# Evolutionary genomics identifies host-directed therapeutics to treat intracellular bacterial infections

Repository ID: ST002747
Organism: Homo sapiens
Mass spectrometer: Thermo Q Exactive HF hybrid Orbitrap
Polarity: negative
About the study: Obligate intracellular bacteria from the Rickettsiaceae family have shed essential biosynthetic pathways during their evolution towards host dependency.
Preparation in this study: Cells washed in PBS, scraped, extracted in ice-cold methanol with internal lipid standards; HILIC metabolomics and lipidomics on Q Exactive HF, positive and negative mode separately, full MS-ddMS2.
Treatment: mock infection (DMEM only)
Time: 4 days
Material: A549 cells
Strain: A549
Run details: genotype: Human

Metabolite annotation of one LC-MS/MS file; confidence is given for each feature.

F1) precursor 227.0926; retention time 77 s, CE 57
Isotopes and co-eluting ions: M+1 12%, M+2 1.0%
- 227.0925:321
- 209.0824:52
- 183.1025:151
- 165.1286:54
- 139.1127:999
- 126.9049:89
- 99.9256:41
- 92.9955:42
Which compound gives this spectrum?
Likely formula C11H16O5 ([M-H]-, ion C11H15O5-).
Annotated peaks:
139.1127 C9H15O- (loss of C2O4)
183.1025 C10H15O3- (loss of CO2)
209.0824 C11H13O4- (loss of H2O)
227.0925 C11H15O5- (precursor)

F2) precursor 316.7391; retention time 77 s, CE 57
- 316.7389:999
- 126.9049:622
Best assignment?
Unknown.

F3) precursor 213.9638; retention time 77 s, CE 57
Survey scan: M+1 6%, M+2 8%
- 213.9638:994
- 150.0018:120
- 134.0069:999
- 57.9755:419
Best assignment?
Likely formula C7H5NO3S2 ([M-H]-, ion C7H4NO3S2-). Class: Benzothiazoles.
Ranked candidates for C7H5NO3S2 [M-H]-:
2-Benzothiazolesulfonic acid, O=S(=O)(O)c1nc2ccccc2s1: 0.50
other: 0.50
Annotated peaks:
57.9755 CNS- (loss of C6H4O3S)
134.0069 C7H4NS- (loss of SO3)
150.0018 C7H4NOS- (loss of O2S)
213.9638 C7H4NO3S2- (precursor)

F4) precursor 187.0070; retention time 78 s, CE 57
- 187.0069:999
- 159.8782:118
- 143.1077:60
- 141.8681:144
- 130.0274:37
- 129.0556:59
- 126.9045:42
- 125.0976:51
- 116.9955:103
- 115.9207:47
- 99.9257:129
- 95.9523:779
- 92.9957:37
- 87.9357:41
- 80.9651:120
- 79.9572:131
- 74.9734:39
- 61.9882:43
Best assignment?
Likely formula C7H8O4S ([M-H]-, ion C7H7O4S-).
Ranked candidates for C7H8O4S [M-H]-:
Benzyl alcohol sulphate, O=S(=O)(O)OCc1ccccc1: 0.13
other: 0.87
Annotated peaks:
80.9651 HO3S- (loss of C7H6O)
187.0069 C7H7O4S- (precursor)

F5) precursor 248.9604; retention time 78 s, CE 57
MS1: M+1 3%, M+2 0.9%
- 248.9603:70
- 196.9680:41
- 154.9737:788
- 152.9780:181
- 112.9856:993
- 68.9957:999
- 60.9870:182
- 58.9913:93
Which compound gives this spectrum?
The ion is C4F6NaO4-. Another ion of the same compound would help confirm this.
Annotated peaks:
68.9957 CF3- (loss of C3F3NaO4)
112.9856 C2F3O2- (loss of C2F3NaO2)
154.9737 C2F4NaO2- (loss of C2F2O2)
248.9603 C4F6NaO4- (precursor)

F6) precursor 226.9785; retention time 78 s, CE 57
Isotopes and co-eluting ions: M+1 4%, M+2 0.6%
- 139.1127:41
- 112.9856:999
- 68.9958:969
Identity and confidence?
The ion is C4HF6O4-.
Annotated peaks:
68.9958 CF3- (loss of C3HF3O4)
112.9856 C2F3O2- (loss of C2HF3O2)

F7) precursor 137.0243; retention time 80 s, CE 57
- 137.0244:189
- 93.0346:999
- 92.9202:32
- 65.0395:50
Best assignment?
Likely formula C7H6O3 ([M-H]-, ion C7H5O3-).
Ranked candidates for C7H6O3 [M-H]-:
Salicylic acid, O=C(O)c1ccccc1O: 0.49
4-Hydroxybenzoic acid, O=C(O)c1ccc(O)cc1: 0.18
other: 0.33
Annotated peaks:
65.0395 C5H5- (loss of C2O3)
93.0346 C6H5O- (loss of CO2)
137.0244 C7H5O3- (precursor)

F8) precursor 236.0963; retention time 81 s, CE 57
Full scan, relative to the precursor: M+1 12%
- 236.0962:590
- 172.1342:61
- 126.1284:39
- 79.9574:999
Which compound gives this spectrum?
Likely formula C9H19NO4S ([M-H]-, ion C9H18NO4S-).
Ranked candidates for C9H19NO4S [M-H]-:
(dibutylamino)-oxomethanesulfonic acid, CCCCN(CCCC)C(=O)S(=O)(=O)O: 0.11
other: 0.89
Annotated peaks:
172.1342 C9H18NO2- (loss of O2S)
236.0962 C9H18NO4S- (precursor)

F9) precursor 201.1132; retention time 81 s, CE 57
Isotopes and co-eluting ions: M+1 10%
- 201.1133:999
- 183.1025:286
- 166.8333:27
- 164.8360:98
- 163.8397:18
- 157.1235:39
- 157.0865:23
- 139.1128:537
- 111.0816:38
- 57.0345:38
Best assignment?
Neutral formula C10H18O4 ([M-H]-); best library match Sebacic acid, SMILES O=C(O)CCCCCCCCC(=O)O. Shorthand FA 10:1;O2.
Annotated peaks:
57.0345 C3H5O- (loss of C7H12O3)
111.0816 C7H11O- (loss of C3H6O3)
139.1128 C9H15O- (loss of CH2O3)
157.1235 C9H17O2- (loss of CO2)
183.1025 C10H15O3- (loss of H2O)
201.1133 C10H17O4- (precursor)

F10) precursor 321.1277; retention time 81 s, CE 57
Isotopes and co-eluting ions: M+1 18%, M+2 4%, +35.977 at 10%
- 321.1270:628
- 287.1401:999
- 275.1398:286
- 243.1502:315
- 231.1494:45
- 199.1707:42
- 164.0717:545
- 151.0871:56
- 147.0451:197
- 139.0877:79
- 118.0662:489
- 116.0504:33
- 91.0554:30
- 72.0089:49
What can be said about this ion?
Likely formula C16H22N2O3S ([M-H]-, ion C16H21N2O3S-).
Ranked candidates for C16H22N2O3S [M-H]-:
CC(C)C1NC(C(=O)NC(Cc2ccccc2)C(=O)O)CS1 (in silico): 0.14
CCCC1NC(C(=O)NC(Cc2ccccc2)C(=O)O)CS1 (in silico): 0.03
other: 0.83
Annotated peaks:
72.0089 C2H2NO2-
118.0662 C8H8N-
139.0877 C7H11N2O- (loss of C9H10O2S)
147.0451 C9H7O2- (loss of C7H14N2OS)
151.0871 C8H11N2O- (loss of C8H10O2S)
164.0717 C9H10NO2- (loss of C7H11NOS)
231.1494 C14H19N2O- (loss of C2H2O2S)
243.1502 C15H19N2O- (loss of CH2O2S)
275.1398 C15H19N2O3- (loss of CH2S)
287.1401 C16H19N2O3- (loss of H2S)
321.1270 C16H21N2O3S- (precursor)

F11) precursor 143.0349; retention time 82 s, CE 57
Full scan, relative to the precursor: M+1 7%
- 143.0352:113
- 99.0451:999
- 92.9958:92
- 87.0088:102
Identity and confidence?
Likely formula C6H8O4 ([M-H]-, ion C6H7O4-).
Annotated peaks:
87.0088 C3H3O3- (loss of C3H4O)
99.0451 C5H7O2- (loss of CO2)
143.0352 C6H7O4- (precursor)

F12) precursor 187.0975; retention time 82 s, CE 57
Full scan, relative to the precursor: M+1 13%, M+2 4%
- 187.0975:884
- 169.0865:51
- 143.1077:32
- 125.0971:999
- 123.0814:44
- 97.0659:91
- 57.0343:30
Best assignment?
Level 2: Azelaic acid | C9H16O4 | [M-H]- | O=C(O)CCCCCCCC(=O)O Lipid shorthand: FA 9:1;O2.
Annotated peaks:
57.0343 C3H5O- (loss of C6H10O3)
97.0659 C6H9O- (loss of C3H6O3)
123.0814 C8H11O- (loss of CH2O2 + H2O)
125.0971 C8H13O- (loss of CH2O3)
143.1077 C8H15O2- (loss of CO2)
169.0865 C9H13O3- (loss of H2O)
187.0975 C9H15O4- (precursor)

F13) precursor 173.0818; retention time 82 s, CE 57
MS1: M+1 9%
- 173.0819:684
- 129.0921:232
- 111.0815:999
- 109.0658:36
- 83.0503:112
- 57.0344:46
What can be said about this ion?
[M-H]- of Suberic acid (C8H14O4); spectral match. O=C(O)CCCCCCC(=O)O Lipid shorthand: FA 8:1;O2. Isomers are not excluded.
Annotated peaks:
57.0344 C3H5O- (loss of C5H8O3)
83.0503 C5H7O- (loss of C3H6O3)
109.0658 C7H9O- (loss of CH2O2 + H2O)
111.0815 C7H11O- (loss of CH2O3)
129.0921 C7H13O2- (loss of CO2)
173.0819 C8H13O4- (precursor)

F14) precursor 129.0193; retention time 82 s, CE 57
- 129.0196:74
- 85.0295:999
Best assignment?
Likely formula C5H6O4 ([M-H]-, ion C5H5O4-).
Ranked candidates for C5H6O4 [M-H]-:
Citraconic acid, CC(=CC(=O)O)C(=O)O: 0.30
other: 0.70
Annotated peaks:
85.0295 C4H5O2- (loss of CO2)
129.0196 C5H5O4- (precursor)

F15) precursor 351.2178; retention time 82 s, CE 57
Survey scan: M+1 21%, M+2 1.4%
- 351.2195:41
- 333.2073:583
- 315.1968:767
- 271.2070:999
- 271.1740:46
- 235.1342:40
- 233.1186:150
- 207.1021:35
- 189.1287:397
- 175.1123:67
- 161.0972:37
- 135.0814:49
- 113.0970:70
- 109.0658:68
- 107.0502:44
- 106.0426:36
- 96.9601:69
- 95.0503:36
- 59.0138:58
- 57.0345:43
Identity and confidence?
C20H32O5, seen as [M-H]-. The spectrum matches Prostaglandin E2, CCCCCC(O)C=CC1C(O)CC(=O)C1CC=CCCCC(=O)O (MSI level 2). Could also be prostaglandin h2 (CCCCCC(O)C=CC1C2CC(OO2)C1CC=CCCCC(=O)O).
Annotated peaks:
57.0345 C3H5O-
59.0138 C2H3O2-
95.0503 C6H7O-
107.0502 C7H7O-
109.0658 C7H9O-
113.0970 C7H13O-
135.0814 C9H11O-
161.0972 C11H13O- (loss of C9H18O4)
175.1123 C12H15O- (loss of C8H16O4)
189.1287 C13H17O- (loss of C7H14O4)
207.1021 C12H15O3- (loss of C8H16O2)
233.1186 C14H17O3- (loss of C6H14O2)
235.1342 C14H19O3- (loss of C6H12O2)
271.2070 C19H27O- (loss of CH4O4)
315.1968 C20H27O3- (loss of 2 H2O)
333.2073 C20H29O4- (loss of H2O)
351.2195 C20H31O5- (precursor)

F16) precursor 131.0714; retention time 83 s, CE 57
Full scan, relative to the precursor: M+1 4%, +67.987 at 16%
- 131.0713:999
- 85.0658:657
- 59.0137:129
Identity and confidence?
The ion is C6H11O3-.
Annotated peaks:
59.0137 C2H3O2- (loss of C4H8O)
85.0658 C5H9O- (loss of CH2O2)
131.0713 C6H11O3- (precursor)

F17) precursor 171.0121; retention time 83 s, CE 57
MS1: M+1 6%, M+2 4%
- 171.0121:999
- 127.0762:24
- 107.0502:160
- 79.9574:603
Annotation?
p-Toluenesulfonic acid, C7H8O3S, [M-H]-, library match (level 2). SMILES Cc1ccc(S(=O)(=O)O)cc1 A positional isomer or stereoisomer could give the same spectrum.
Annotated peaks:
107.0502 C7H7O- (loss of O2S)
171.0121 C7H7O3S- (precursor)

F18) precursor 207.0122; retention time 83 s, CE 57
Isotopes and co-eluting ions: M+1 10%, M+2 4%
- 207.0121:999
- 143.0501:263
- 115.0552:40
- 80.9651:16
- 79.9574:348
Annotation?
Likely formula C10H8O3S ([M-H]-, ion C10H7O3S-).
Ranked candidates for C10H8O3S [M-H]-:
2-Naphthalenesulfonic acid, O=S(=O)(O)c1ccc2ccccc2c1: 0.30
1-naphthalenesulfonate, O=S(=O)(O)c1cccc2ccccc12: 0.20
other: 0.50
Annotated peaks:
80.9651 HO3S- (loss of C10H6)
115.0552 C9H7- (loss of CO3S)
143.0501 C10H7O- (loss of O2S)
207.0121 C10H7O3S- (precursor)
